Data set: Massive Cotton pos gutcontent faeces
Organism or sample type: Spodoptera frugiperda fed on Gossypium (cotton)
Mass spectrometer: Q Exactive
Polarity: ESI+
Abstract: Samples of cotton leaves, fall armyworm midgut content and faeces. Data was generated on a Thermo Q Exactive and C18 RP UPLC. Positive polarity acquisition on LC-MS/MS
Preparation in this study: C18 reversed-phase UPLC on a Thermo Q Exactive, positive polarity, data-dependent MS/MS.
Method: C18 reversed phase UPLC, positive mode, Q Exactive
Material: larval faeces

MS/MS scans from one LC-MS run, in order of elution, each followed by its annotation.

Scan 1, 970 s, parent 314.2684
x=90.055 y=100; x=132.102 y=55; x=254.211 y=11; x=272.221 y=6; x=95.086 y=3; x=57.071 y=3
Likely formula C18H35NO3 ([M+H]+, ion C18H36NO3+). Likely class: Carboxylic acids and derivatives.
Fragment ions: 132.102 = C6H14NO2+ | 90.055 = C3H8NO2+

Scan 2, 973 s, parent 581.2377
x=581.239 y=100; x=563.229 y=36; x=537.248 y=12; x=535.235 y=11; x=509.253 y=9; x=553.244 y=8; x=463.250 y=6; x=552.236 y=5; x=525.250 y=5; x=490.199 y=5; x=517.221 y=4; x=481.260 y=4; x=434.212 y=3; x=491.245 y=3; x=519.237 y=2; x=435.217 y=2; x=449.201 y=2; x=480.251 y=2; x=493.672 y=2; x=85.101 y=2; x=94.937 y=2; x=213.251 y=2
Likely formula C33H32N4O6 ([M+H]+, ion C33H33N4O6+). Likely class: Tetrapyrroles and derivatives.
Candidates for C33H32N4O6 [M+H]+, with the chance of each: 0.14 CCC1=C(C)c2cc3nc(cc4[nH]c(c5c6[nH]c(cc1n2)c(C)c6C(=O)OC5=O)C(CCC(=O)O)C4C)C(C)=C3C(C)=O | 0.86 not listed
Fragment ions: 581.239 = C33H33N4O6+ precursor | 563.229 = C33H31N4O5+ (H2O lost) | 553.244 = C32H33N4O5+ (CO lost) | 552.236 = C32H32N4O5+• | 535.235 = C32H31N4O4+ (CH2O2 lost) | 525.250 = C31H33N4O4+ (C2O2 lost) | 517.221 = C29H31N3O6+• | 491.245 = C31H31N4O2+ (C2H2O4 lost) | 490.199 = C27H28N3O6+ (C6H5N lost) | 481.260 = C30H33N4O2+ (C3O4 lost) | 463.250 = C30H31N4O+ | 434.212 = C30H28NO2+ | 85.101 = C6H13+

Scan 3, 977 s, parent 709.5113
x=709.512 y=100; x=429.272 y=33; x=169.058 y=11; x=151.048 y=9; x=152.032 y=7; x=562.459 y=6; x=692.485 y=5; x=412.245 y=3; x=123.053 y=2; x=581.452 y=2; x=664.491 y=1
Likely formula C41H70N2O6 ([M+Na]+, ion C41H70N2NaO6+). Likely class: Carboxylic acids and derivatives.
Candidates for C41H70N2O6 [M+Na]+, with the chance of each: 0.11 CCCCCC=CCC=CCCCCCCCC(=O)OC(C)CCCC=CCC=CCCCCCCCC(=O)NC(CCC(N)=O)C(=O)O | 0.04 CCCCCC=CCC=CCCCCCCCC(=O)OC(C=CCC=CCCCCC)CCCCCCC(=O)NC(CCC(N)=O)C(=O)O (in silico) | 0.85 not listed
Fragment ions: 709.512 = C41H70N2NaO6+ precursor | 692.485 = C41H67NNaO6+ (NH3 lost) | 562.459 = C36H61NNaO2+ | 429.272 = C23H38N2NaO4+ | 412.245 = C23H35NNaO4+ | 169.058 = C5H10N2NaO3+ | 152.032 = C5H7NNaO3+ | 151.048 = C5H8N2NaO2+ | 123.053 = C4H8N2NaO+

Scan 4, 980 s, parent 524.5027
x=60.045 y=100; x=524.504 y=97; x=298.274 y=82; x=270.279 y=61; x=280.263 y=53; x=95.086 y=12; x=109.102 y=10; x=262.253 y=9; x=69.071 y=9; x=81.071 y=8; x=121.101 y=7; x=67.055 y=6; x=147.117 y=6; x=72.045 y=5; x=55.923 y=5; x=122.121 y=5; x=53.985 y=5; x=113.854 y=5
Composition C33H66NO3+; not identified further. Likely class: Sphingolipids.
Fragment ions: 524.504 = C33H66NO3+ precursor | 298.274 = C18H36NO2+ | 280.263 = C18H34NO+ | 270.279 = C17H36NO+ | 262.253 = C18H32N+ | 147.117 = C11H15+ | 121.101 = C9H13+ | 109.102 = C8H13+ | 95.086 = C7H11+ | 81.071 = C6H9+ | 72.045 = C3H6NO+ | 69.071 = C5H9+ | 67.055 = C5H7+ | 60.045 = C2H6NO+

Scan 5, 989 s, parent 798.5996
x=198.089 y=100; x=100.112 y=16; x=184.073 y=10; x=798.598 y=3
Best ion formula, uncertain: C45H85NO8P+.
Fragment ions: 798.598 = C45H85NO8P+ precursor | 198.089 = C6H17NO4P+ | 184.073 = C5H15NO4P+ | 100.112 = C6H14N+

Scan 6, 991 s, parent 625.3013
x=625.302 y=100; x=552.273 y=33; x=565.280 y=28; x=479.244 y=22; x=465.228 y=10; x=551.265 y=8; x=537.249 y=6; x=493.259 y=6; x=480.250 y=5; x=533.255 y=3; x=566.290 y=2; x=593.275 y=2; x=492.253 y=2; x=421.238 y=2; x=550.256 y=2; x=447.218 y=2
Likely formula C36H40N4O6 ([M+H]+, ion C36H41N4O6+). Likely class: Tetrapyrroles and derivatives.
Candidates for C36H40N4O6 [M+H]+, with the chance of each: 0.10 COC(=O)CCC1=C(C)c2cc3[nH]c(cc3C)cc3[nH]c(cc4nc(cc1n2)C(CCC(=O)OC)=C4C)c(CCC(=O)OC)c3C | 0.03 COC(=O)CCC1=C(C)c2cc3[nH]c(cc4[nH]c(cc5nc(cc1n2)C(CCC(=O)OC)=C5C)c(=C(C)O)c4C)c(=C(C)O)c3C | 0.87 not listed
Fragment ions: 625.302 = C36H41N4O6+ precursor | 593.275 = C35H37N4O5+ (CH4O lost) | 565.280 = C34H37N4O4+ (C2H4O2 lost) | 552.273 = C33H36N4O4+• | 551.265 = C33H35N4O4+ (C3H6O2 lost) | 537.249 = C32H33N4O4+ (C4H8O2 lost) | 533.255 = C33H33N4O3+ (C3H8O3 lost) | 421.238 = C27H33O4+

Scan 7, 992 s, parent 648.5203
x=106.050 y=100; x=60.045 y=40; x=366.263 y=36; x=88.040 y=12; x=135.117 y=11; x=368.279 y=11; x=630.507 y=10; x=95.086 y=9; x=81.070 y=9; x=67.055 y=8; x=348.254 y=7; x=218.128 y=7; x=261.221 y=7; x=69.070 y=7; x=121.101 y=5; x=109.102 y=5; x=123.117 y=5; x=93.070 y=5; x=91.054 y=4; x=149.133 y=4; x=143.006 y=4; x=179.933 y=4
Likely formula C39H69NO6 ([M+H]+, ion C39H70NO6+).
Fragment ions: 366.263 = C21H36NO4+ | 348.254 = C21H34NO3+ | 149.133 = C11H17+ | 135.117 = C10H15+ | 123.117 = C9H15+ | 121.101 = C9H13+ | 109.102 = C8H13+ | 106.050 = C3H8NO3+ | 95.086 = C7H11+ | 93.070 = C7H9+ | 91.054 = C7H7+ | 88.040 = C3H6NO2+ | 81.070 = C6H9+ | 69.070 = C5H9+ | 67.055 = C5H7+ | 60.045 = C2H6NO+

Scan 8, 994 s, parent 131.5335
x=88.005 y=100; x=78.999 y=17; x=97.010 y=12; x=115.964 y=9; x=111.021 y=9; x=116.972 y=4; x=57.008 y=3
Unassigned.

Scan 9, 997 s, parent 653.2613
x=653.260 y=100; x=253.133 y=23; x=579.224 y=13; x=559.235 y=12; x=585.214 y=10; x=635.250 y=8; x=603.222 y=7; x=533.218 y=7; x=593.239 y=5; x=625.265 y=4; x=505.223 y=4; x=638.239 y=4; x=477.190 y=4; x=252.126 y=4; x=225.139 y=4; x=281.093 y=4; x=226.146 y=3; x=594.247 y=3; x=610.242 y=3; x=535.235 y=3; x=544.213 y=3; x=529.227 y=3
Level 4: C33H40ClF3N2O6 | [M+H]+.
Fragment ions: 653.260 = C33H41ClF3N2O6+ precursor | 638.239 = C32H38ClF3N2O6+• | 635.250 = C33H39ClF3N2O5+ (H2O lost) | 625.265 = C32H41ClF3N2O5+ (CO lost) | 610.242 = C31H38ClF3N2O5+• | 603.222 = C32H35ClF3N2O4+ (CH6O2 lost) | 594.247 = C31H38ClF3N2O4+• | 593.239 = C31H37ClF3N2O4+ (C2H4O2 lost) | 585.214 = C32H33ClF3N2O3+ (CH8O3 lost) | 559.235 = C31H35ClF3N2O2+ (C2H6O4 lost) | 477.190 = C26H28F3O5+ | 253.133 = C16H17N2O+ | 252.126 = C10H19FNO5+ | 226.146 = C9H21FNO4+ | 225.139 = C15H17N2+

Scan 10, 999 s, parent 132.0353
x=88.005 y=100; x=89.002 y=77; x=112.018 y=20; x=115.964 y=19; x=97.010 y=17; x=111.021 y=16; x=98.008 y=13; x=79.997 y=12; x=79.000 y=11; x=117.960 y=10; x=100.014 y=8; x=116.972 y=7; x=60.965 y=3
Not annotated.

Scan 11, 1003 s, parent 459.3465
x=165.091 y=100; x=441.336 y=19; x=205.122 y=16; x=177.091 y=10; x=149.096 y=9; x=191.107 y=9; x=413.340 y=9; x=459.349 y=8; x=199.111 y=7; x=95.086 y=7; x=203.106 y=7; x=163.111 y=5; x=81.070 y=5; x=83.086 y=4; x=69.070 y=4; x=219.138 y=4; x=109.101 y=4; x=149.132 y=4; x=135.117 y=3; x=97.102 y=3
Composition C29H47O4+; not identified further. Likely class: Prenol lipids.
Fragment ions: 459.349 = C29H47O4+ precursor | 205.122 = C13H17O2+ | 203.106 = C13H15O2+ | 199.111 = C14H15O+ | 191.107 = C12H15O2+ | 177.091 = C11H13O2+ | 165.091 = C10H13O2+ | 163.111 = C11H15O+ | 149.096 = C10H13O+ | 95.086 = C7H11+ | 83.086 = C6H11+ | 81.070 = C6H9+

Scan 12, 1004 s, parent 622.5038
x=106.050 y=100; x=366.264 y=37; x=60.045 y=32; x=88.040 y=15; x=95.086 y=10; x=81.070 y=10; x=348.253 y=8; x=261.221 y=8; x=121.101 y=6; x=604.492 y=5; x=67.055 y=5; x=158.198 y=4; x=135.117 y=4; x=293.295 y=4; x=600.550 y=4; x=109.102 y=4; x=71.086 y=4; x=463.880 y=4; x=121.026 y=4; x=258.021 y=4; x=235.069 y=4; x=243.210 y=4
Likely formula C37H67NO6 ([M+H]+, ion C37H68NO6+).
Fragment ions: 366.264 = C21H36NO4+ | 135.117 = C10H15+ | 121.101 = C9H13+ | 106.050 = C3H8NO3+ | 95.086 = C7H11+ | 88.040 = C3H6NO2+ | 81.070 = C6H9+ | 67.055 = C5H7+ | 60.045 = C2H6NO+
